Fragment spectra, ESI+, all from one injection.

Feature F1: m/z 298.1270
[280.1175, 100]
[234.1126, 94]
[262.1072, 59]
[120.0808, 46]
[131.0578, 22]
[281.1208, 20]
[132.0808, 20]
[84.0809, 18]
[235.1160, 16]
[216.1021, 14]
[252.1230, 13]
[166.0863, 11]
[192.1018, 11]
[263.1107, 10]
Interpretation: Peaks explained: 280.1175 C14H18NO5+, 262.1072 C14H16NO4+, 234.1126 C13H16NO3+. C14H20NO6+; most likely C14H19NO6 as [M+H]+. No structure assigned. Likely class: Carboxylic acids and derivatives. Elutes at 0.7 min.
Candidates for C14H19NO6 [M+H]+, with the chance of each: O=C(O)C(Cc1ccccc1)NCC1(O)OCC(O)C1O, p=24% | O=C(O)C(Cc1ccccc1)NCC(=O)C(O)C(O)CO, p=19% | something else, p=57%

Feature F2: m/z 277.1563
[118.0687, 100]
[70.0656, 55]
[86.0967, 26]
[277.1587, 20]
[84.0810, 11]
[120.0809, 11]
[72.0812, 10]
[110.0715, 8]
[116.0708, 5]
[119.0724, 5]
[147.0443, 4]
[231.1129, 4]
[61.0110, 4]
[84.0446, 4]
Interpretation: Assigned ions: 118.0687 C5H12NS+, 116.0708 C5H10NO2+, 86.0967 C5H12N+, 84.0810 C5H10N+, 70.0656 C4H8N+, 61.0110 C2H5S+. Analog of Met-Leu (CSCCC(N)C(=O)NC(CC(C)C)C(=O)O); mass difference +14.0157, +CH2. That gives C12H24N2O3S ([M+H]+). Suggests one more CH2 (methylated form or homolog). Treat the relationship as a lead only. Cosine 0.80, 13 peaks. Elutes at 1.8 min.

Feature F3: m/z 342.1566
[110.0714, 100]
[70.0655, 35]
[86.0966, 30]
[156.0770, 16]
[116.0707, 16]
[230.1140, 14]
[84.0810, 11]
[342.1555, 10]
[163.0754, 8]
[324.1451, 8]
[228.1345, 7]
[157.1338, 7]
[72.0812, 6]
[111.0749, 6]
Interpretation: Fragments: 110.0714 C5H8N3+, 86.0966 C5H12N+, 70.0655 C4H8N+. Ion formula C17H20N5O3+; adduct and structure open. Likely class: Carboxylic acids and derivatives. Elutes at 0.7 min.

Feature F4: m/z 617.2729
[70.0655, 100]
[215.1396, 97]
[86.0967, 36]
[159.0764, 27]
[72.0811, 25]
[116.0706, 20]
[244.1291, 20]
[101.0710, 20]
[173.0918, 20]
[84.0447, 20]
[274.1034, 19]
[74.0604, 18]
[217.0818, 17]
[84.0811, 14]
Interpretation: Fragments: 215.1396 C10H19N2O3+, 70.0655 C4H8N+. C25H41N6O12+; most likely C25H40N6O12 as [M+H]+. No structure assigned. Elutes at 1.3 min.

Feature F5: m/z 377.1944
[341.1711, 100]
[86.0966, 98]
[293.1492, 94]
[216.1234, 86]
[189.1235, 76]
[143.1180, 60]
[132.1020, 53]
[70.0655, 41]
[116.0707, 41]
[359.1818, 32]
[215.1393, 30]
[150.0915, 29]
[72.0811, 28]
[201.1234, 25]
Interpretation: Peaks explained: 341.1711 C16H25N2O6+, 86.0966 C5H12N+. C16H29N2O8+; most likely C16H28N2O8 as [M+H]+. No structure assigned. Likely class: Carboxylic acids and derivatives. Elutes at 0.7 min.

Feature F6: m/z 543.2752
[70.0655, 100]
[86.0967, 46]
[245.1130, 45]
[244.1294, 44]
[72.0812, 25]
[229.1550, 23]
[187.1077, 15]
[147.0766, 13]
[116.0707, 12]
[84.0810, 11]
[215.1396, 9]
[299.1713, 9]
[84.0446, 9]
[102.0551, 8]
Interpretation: Main product ions: 245.1130 C10H17N2O5+, 244.1294 C10H18N3O4+, 86.0967 C5H12N+, 70.0655 C4H8N+. C23H39N6O9+; most likely C23H38N6O9 as [M+H]+. No structure assigned. Likely class: Polypeptides. Elutes at 1.7 min.
Candidates for C23H38N6O9 [M+H]+, with the chance of each: CC(C)CC(NC(=O)C(C)NC(=O)C(N)CC(N)=O)C(=O)N1CCCC1C(=O)NC(CCC(=O)O)C(=O)O, p=11% | something else, p=89%

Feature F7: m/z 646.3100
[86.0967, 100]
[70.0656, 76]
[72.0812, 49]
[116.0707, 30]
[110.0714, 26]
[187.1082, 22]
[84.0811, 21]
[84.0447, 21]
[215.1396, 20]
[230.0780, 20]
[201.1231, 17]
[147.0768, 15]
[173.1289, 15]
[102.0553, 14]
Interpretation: Fragments: 116.0707 C5H10NO2+, 86.0967 C5H12N+, 72.0812 C4H10N+, 70.0656 C4H8N+. Ion formula C26H44N7O12+; adduct and structure open. Elutes at 1.8 min.

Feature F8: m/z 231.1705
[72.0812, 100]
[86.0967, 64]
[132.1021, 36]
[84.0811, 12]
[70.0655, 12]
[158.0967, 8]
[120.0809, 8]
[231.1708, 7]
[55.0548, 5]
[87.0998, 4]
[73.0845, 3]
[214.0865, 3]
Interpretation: Peaks explained: 132.1021 C6H14NO2+, 86.0967 C5H12N+, 84.0811 C5H10N+, 72.0812 C4H10N+, 70.0655 C4H8N+, 55.0548 C4H7+. C11H23N2O3+; most likely C11H22N2O3 as [M+H]+. No structure assigned. Likely class: Carboxylic acids and derivatives. Elutes at 1.8 min.
Candidates for C11H22N2O3 [M+H]+, with the chance of each: Valylleucine, CC(C)CC(NC(=O)C(N)C(C)C)C(=O)O, p=8% | ValylIsoleucine, CCC(C)C(NC(=O)C(N)C(C)C)C(=O)O, p=5% | something else, p=87%

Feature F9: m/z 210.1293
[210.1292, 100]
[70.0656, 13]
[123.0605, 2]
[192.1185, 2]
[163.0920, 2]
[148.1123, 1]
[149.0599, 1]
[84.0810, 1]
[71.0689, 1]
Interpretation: Peaks explained: 192.1185 C12H15FN+, 123.0605 C8H8F+, 70.0656 C4H8N+. C12H17FNO+; most likely C12H16FNO as [M+H]+. No structure assigned. Elutes at 1.8 min.
Candidates for C12H16FNO [M+H]+, with the chance of each: [(3S,4R)-4-(4-fluorophenyl)piperidin-3-yl]methanol, OCC1CNCCC1c1ccc(F)cc1, p=18% | something else, p=82%

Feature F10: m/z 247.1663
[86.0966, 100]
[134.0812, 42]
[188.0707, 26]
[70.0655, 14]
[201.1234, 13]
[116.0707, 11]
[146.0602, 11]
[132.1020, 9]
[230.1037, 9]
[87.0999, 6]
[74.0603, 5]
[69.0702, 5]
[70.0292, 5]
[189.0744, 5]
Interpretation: Peaks explained: 134.0812 C5H12NO3+, 86.0966 C5H12N+, 70.0655 C4H8N+. C11H23N2O4+; most likely C11H22N2O4 as [M+H]+. No structure assigned. Likely class: Carboxylic acids and derivatives. Elutes at 1.0 min.

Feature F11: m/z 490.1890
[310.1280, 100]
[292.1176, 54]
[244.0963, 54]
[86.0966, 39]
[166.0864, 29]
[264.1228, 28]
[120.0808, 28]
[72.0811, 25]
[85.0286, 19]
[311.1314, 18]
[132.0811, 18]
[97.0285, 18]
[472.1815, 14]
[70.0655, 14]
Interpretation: Main product ions: 310.1280 C15H20NO6+, 292.1176 C15H18NO5+, 244.0963 C14H14NO3+. C21H32NO12+; most likely C21H31NO12 as [M+H]+. No structure assigned. Elutes at 0.6 min.
Candidates for C21H31NO12 [M+H]+, with the chance of each: O=C(O)C(Cc1ccccc1)NCC1(O)OCC(O)C(OC2OC(CO)C(O)C(O)C2O)C1O, p=19% | O=C(O)C(Cc1ccccc1)NCC1(O)OC(CO)C(OC2OC(CO)C(O)C(O)C2O)C1O (in silico), p=5% | something else, p=76%

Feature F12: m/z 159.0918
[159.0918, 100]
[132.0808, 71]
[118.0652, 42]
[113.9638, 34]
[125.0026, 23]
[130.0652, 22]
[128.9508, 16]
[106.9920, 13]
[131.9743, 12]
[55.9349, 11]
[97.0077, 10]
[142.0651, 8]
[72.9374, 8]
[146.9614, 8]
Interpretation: Main product ions: 142.0651 C10H8N+, 132.0808 C9H10N+, 130.0652 C9H8N+, 118.0652 C8H8N+. Ion formula C10H11N2+; adduct and structure open. Elutes at 1.0 min.

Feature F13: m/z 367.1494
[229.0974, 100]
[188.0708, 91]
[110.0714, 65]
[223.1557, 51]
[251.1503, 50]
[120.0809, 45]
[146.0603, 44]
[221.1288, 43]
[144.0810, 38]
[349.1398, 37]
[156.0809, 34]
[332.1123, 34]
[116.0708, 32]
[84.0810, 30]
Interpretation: Assigned ions: 229.0974 C13H13N2O2+, 221.1288 C12H17N2O2+, 188.0708 C11H10NO2+, 146.0603 C9H8NO+. C17H23N2O7+; most likely C17H22N2O7 as [M+H]+. No structure assigned. Elutes at 1.1 min.
Candidates for C17H22N2O7 [M+H]+, with the chance of each: 1-beta-D-Glucopyranosyl-L-tryptophan, NC(Cc1cn(C2OC(CO)C(O)C(O)C2O)c2ccccc12)C(=O)O, p=9% | Tryptophan 2-C-mannoside, NC(Cc1c(C2OC(CO)C(O)C(O)C2O)[nH]c2ccccc12)C(=O)O, p=6% | something else, p=85%

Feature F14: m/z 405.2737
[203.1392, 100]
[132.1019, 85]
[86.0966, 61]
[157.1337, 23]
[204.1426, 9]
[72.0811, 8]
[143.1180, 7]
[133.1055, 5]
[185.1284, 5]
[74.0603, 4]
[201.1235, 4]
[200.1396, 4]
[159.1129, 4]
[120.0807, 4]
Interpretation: Ion formula C18H37N4O6+; adduct and structure open. Elutes at 0.7 min.

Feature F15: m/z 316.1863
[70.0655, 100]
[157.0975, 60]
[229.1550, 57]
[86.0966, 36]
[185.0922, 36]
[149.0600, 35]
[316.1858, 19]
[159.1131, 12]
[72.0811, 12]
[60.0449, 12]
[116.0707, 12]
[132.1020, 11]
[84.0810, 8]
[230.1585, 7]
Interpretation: Main product ions: 229.1550 C11H21N2O3+, 185.0922 C8H13N2O3+, 157.0975 C7H13N2O2+, 149.0600 C9H9O2+, 86.0966 C5H12N+, 70.0655 C4H8N+. C14H26N3O5+; most likely C14H25N3O5 as [M+H]+. No structure assigned. Elutes at 1.1 min.
Candidates for C14H25N3O5 [M+H]+, with the chance of each: Ser-Pro-Leu, CC(C)CC(NC(=O)C1CCCN1C(=O)C(N)CO)C(=O)O, p=12% | Ser-Pro-Ile, CCC(C)C(NC(=O)C1CCCN1C(=O)C(N)CO)C(=O)O, p=6% | something else, p=82%

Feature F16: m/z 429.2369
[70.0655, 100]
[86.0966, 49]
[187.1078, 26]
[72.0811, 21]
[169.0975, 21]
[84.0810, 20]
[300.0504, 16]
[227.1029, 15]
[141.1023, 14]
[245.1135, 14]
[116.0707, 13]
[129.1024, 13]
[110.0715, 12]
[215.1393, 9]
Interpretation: Fragments: 86.0966 C5H12N+, 70.0655 C4H8N+. C19H33N4O7+; most likely C19H32N4O7 as [M+H]+. No structure assigned. Elutes at 1.4 min.

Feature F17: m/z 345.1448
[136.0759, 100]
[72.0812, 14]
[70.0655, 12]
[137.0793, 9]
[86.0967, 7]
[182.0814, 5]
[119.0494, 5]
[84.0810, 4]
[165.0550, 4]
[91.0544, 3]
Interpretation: Diagnostic: 136.0759 tyrosine immonium. [M+H]+ of C18H20N2O5. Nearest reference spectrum Tyr-Tyr, NC(Cc1ccc(O)cc1)C(=O)NC(Cc1ccc(O)cc1)C(=O)O; the fit is partial, so an isomer is as likely. Class: Carboxylic acids and derivatives. Elutes at 1.1 min.

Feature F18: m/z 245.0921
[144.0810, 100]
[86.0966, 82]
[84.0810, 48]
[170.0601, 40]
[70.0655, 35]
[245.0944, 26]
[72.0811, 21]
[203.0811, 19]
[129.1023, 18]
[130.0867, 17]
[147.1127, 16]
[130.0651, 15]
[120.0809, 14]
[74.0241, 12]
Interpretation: Ion formula C13H13N2O3+; adduct and structure open. This ion alone may not settle the call. Elutes at 1.3 min.

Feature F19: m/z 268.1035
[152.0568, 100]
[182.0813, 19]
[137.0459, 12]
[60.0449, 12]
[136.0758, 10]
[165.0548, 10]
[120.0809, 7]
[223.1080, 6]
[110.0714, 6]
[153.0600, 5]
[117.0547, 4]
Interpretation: Assigned ions: 152.0568 C5H6N5O+, 137.0459 C5H5N4O+, 60.0449 C2H6NO+. C10H14N5O4+; most likely C10H13N5O4 as [M+H]+. No structure assigned. Likely class: Purine nucleosides. Elutes at 0.4 min.
Candidates for C10H13N5O4 [M+H]+, with the chance of each: 2'-Deoxyguanosine, N=c1nc(O)c2ncn(C3CC(O)C(CO)O3)c2[nH]1, p=21% | Nc1nc2nn(C3CC(O)C(CO)O3)cc2c(=O)[nH]1, p=6% | O=c1[nH]c(NC2CC(O)C(CO)O2)nc2nc[nH]c12, p=5% | something else, p=68%

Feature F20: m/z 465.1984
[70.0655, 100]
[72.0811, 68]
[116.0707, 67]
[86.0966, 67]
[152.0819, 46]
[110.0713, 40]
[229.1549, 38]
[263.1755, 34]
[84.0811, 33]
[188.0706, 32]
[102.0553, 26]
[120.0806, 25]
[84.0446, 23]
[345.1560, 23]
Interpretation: Fragments: 116.0707 C5H10NO2+, 86.0966 C5H12N+, 72.0811 C4H10N+, 70.0655 C4H8N+. C18H33N4O8S+; most likely C18H32N4O8S as [M+H]+. No structure assigned. Elutes at 1.1 min.
Candidates for C18H32N4O8S [M+H]+, with the chance of each: CSCCC(NC(=O)C(N)CC(=O)O)C(=O)NC(C(=O)NC(C(=O)O)C(C)O)C(C)C (in silico), p=15% | something else, p=85%

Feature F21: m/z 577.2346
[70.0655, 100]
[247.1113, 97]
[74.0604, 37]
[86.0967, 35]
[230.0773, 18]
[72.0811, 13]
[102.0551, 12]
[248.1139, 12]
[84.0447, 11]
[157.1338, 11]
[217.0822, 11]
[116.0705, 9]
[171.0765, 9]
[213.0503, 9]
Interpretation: Fragments: 247.1113 C18H15O+, 74.0604 C3H8NO+, 70.0655 C4H8N+. C32H34FN2O7+ fits the precursor and fragments; [M+H]+ of C32H33FN2O7. Structure not assigned. Elutes at 1.2 min.

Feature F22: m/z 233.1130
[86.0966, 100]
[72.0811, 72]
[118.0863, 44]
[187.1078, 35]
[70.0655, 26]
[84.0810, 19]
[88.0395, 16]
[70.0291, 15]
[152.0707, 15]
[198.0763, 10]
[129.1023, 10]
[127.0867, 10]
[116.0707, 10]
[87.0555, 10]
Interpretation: Fragments: 86.0966 C5H12N+, 72.0811 C4H10N+. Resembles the [M+H]+ spectrum of aspartylleucine (CC(C)CC(NC(=O)C(N)CC(=O)O)C(=O)O, m/z 247.1288); the precursor differs by -CH2. Likely C9H16N2O5, observed as [M+H]+. The scaffold is a hypothesis. Elutes at 0.5 min.

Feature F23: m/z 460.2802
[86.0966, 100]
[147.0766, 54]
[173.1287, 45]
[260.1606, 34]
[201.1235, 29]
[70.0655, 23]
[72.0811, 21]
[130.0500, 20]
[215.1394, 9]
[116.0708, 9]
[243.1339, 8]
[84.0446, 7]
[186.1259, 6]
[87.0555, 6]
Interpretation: Assigned ions: 147.0766 C5H11N2O3+, 86.0966 C5H12N+. C20H38N5O7+; most likely C20H37N5O7 as [M+H]+. No structure assigned. Elutes at 1.9 min.

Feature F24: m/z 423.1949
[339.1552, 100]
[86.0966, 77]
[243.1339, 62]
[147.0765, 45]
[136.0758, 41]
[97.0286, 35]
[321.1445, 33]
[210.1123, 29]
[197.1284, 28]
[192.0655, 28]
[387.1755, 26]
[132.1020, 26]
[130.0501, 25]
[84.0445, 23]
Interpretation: Fragment formulas: 339.1552 C16H23N2O6+, 243.1339 C11H19N2O4+, 86.0966 C5H12N+. C17H31N2O10+; most likely C17H30N2O10 as [M+H]+. No structure assigned. Likely class: Carboxylic acids and derivatives. Elutes at 0.8 min.
Candidates for C17H30N2O10 [M+H]+, with the chance of each: CC(C)CC(NC(=O)C(CCC(=O)O)NCC(=O)C(O)C(O)C(O)CO)C(=O)O (in silico), p=6% | N-Fructosyl isoleucylglutamate, CCC(C)C(NCC1(O)OCC(O)C(O)C1O)C(=O)NC(CCC(=O)O)C(=O)O, p=5% | something else, p=89%

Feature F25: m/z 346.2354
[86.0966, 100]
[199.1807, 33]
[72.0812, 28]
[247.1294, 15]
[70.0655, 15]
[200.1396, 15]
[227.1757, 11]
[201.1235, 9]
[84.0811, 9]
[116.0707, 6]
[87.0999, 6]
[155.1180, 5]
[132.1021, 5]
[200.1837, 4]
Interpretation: Fragments: 247.1294 C10H19N2O5+, 199.1807 C11H23N2O+, 86.0966 C5H12N+, 72.0812 C4H10N+. C16H32N3O5+; most likely C16H31N3O5 as [M+H]+. No structure assigned. Likely class: Polypeptides. Elutes at 1.6 min.

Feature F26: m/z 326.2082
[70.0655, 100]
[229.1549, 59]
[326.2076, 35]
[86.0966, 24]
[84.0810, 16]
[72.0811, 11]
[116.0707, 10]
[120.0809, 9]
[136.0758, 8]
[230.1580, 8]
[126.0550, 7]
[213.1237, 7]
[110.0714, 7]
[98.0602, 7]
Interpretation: Main product ions: 229.1549 C11H21N2O3+, 86.0966 C5H12N+, 70.0655 C4H8N+. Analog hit: diprotin A | CCC(C)C(N)C(=O)N1CCCC1C(=O)NC(C(=O)O)C(C)CC | [M+H]+ | delta -16.0313 | -CH4. That gives C16H27N3O4 ([M+H]+). The formula is firmer than the structure. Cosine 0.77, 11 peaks. Elutes at 1.6 min.

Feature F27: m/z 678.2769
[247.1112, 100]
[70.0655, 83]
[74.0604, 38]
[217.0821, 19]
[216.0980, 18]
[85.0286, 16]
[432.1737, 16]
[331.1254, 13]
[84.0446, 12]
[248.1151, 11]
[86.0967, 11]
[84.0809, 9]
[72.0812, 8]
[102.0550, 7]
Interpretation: C26H44N7O12S+; most likely C26H43N7O12S as [M+H]+. No structure assigned. Elutes at 1.5 min.

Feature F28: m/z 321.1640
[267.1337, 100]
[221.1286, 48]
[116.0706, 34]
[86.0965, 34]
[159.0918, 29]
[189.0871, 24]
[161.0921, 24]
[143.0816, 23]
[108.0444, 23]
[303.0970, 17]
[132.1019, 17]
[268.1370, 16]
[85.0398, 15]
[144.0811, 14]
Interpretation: C13H25N2O7+; most likely C13H24N2O7 as [M+H]+. No structure assigned. Elutes at 0.9 min.

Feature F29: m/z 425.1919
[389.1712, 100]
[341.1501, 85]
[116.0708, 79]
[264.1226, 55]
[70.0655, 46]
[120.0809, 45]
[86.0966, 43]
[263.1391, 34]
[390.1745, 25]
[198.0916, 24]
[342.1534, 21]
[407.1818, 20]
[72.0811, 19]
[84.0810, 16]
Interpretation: C20H29N2O8+; most likely C20H28N2O8 as [M+H]+. No structure assigned. Likely class: Carboxylic acids and derivatives. Elutes at 2.0 min.
Candidates for C20H28N2O8 [M+H]+, with the chance of each: O=C(CNC(Cc1ccccc1)C(=O)N1CCCC1C(=O)O)C(O)C(O)C(O)CO (in silico), p=13% | O=C(O)C1CCCN1C(=O)C(Cc1ccccc1)NCC1(O)OC(CO)C(O)C1O (in silico), p=4% | something else, p=83%

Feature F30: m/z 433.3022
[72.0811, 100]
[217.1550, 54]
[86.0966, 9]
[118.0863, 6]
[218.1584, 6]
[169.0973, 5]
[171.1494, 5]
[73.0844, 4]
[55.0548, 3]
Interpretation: Peaks explained: 217.1550 C10H21N2O3+, 86.0966 C5H12N+, 72.0811 C4H10N+. Ion formula C20H41N4O6+; adduct and structure open. Likely class: Carboxylic acids and derivatives. Elutes at 0.5 min.

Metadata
Species: Mus musculus
Mass spectrometer: QExactive
Preparation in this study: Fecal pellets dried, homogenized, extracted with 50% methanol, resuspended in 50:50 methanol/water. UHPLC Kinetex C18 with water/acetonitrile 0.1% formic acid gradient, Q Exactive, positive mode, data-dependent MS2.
Time: 1 week
Material: feces
Strain: DBA/2J
Project: Mouse Paroxetine administration
MassIVE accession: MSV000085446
